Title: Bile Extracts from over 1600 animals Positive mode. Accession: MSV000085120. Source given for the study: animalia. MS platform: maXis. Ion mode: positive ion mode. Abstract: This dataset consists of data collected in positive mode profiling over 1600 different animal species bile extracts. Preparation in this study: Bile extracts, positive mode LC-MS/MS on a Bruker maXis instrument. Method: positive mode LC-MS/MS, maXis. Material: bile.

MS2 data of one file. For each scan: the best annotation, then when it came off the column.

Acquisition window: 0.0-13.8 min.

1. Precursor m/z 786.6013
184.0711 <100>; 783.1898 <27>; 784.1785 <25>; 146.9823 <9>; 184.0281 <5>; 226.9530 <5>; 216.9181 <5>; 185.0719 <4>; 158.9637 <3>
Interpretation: Ion formula C44H85NO8P+; adduct and structure open. Likely class: Glycerophospholipids. RT = 9.0 min

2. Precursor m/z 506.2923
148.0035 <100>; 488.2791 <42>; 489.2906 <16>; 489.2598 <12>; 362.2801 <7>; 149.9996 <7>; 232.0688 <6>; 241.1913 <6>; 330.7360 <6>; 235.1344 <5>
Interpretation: Main product ions: 489.2598 C26H42NaO5S+, 488.2791 C26H43NNaO4S+. Ion C26H45NNaO5S+, likely [M+Na]+ of C26H45NO5S; structure open. Likely class: Steroids and steroid derivatives. RT = 5.3 min.
Possible structures for C26H45NO5S [M+Na]+ (probability): CC(CCC(=O)NCCS(=O)(=O)O)C1CCC2C3C(O)CC4CCCCC4(C)C3CCC12C: 0.08 | CC(CCC(=O)NCCS(=O)(=O)O)C1CCC2C3CCC4CC(O)CCC4(C)C3CC(C)C12: 0.04 | none of these: 0.88

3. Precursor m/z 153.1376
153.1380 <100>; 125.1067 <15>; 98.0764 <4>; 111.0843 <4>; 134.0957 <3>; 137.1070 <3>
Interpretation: Assigned ions: 137.1070 C8H13N2+, 125.1067 C7H13N2+. Ion formula C9H17N2+; adduct and structure open. RT = 8.8 min

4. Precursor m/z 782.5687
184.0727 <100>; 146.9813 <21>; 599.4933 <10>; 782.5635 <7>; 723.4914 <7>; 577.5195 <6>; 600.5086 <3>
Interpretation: Assigned ions: 723.4914 C39H73NaO8P+, 146.9813 C2H5NaO4P+. Ion formula C42H82NNaO8P+; adduct and structure open. Likely class: Glycerophospholipids. RT = 7.4 min

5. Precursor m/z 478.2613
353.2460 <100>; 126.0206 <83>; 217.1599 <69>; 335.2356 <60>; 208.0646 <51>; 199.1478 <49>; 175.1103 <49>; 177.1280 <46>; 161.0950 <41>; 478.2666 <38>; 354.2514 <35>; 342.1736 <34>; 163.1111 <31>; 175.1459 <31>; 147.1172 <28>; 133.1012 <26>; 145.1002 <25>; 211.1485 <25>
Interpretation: Peaks explained: 353.2460 C24H33O2+, 335.2356 C24H31O+, 126.0206 C2H8NO3S+. Ion C26H40NO5S+, likely [M+H]+ of C26H39NO5S; structure open. Likely class: Steroids and steroid derivatives. RT = 4.8 min.
Possible structures (probability): CC(CCC(=O)NCCS(=O)(=O)O)C1CCC2C3C=CC4=CC(=O)CCC4(C)C3CCC12C as [M+H]+ (in silico): 0.17 | CC(CCC(=O)NCCS(=O)(=O)O)C1CCC2C3C(O)CC4=CC(=O)CCC4(C)C3CCC12C as [M+H-H2O]+: 0.06 | none of these: 0.77

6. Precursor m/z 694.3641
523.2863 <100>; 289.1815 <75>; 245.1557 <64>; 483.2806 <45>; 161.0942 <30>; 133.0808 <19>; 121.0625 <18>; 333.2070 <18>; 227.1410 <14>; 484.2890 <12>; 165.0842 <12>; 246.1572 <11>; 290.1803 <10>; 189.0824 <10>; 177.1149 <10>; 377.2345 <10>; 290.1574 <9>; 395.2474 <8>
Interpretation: Fragments: 245.1557 C11H19F2N4+, 165.0842 C6H11F2N2O+, 133.0808 C7H11F2+. Formula only (level 4): C40H45F2N7O2, [M+H]+. RT = 4.2 min
